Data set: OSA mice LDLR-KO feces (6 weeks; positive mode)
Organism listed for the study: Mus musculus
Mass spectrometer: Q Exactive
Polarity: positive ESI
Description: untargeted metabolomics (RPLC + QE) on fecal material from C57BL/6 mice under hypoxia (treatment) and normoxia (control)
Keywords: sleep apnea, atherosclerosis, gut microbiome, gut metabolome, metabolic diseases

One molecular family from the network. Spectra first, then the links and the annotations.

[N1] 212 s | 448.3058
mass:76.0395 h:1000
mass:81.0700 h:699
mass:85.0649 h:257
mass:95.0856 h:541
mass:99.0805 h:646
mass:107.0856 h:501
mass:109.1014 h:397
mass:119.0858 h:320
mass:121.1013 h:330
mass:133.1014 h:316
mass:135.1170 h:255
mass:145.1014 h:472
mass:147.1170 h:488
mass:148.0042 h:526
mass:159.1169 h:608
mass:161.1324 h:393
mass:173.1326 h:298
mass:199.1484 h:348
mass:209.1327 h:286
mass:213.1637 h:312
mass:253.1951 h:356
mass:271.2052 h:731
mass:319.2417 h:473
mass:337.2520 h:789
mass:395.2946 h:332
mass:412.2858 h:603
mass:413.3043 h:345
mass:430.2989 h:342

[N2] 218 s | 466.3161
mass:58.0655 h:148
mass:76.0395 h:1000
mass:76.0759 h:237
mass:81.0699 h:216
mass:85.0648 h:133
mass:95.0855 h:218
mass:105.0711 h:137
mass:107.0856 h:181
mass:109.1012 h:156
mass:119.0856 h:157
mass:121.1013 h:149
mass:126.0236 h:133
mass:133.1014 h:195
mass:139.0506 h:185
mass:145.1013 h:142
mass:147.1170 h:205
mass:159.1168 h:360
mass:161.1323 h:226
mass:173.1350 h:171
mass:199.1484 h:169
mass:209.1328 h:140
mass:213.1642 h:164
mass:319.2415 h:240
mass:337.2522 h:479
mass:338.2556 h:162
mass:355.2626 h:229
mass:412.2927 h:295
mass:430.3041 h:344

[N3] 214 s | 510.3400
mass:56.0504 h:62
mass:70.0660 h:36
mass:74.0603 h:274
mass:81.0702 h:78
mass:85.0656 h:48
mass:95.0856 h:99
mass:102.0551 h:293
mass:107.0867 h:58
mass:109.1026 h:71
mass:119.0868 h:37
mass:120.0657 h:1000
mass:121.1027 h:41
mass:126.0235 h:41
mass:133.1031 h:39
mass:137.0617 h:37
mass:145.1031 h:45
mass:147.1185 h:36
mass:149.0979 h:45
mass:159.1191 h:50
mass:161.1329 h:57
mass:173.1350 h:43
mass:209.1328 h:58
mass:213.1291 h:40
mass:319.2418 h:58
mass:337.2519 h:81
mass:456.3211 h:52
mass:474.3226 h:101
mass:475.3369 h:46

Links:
N2 = N1 +H2O (18.0103)
N3 = N2 +C2H4O (44.0239)

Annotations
N2: Formula C26H43NO6, ion [M+H]+. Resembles glycohyocholic acid (CC(CCC(=O)NCC(=O)O)C1CCC2C3C(O)C(O)C4CC(O)CCC4(C)C3CCC12C) but not peak for peak; possibly an isomer. Alternative with the same formula: glycocholic acid (CC(CCC(=O)NCC(=O)O)C1CCC2C3C(O)CC4CC(O)CCC4(C)C3CC(O)C12C). Class: Lipids and lipid-like molecules > Steroids and steroid derivatives.
N1: Composition C26H42NO5+; not identified further. Another ion of the same compound would help confirm this.
N3: Likely formula C28H47NO7 ([M+H]+, ion C28H48NO7+). Class: Steroids and steroid derivatives.
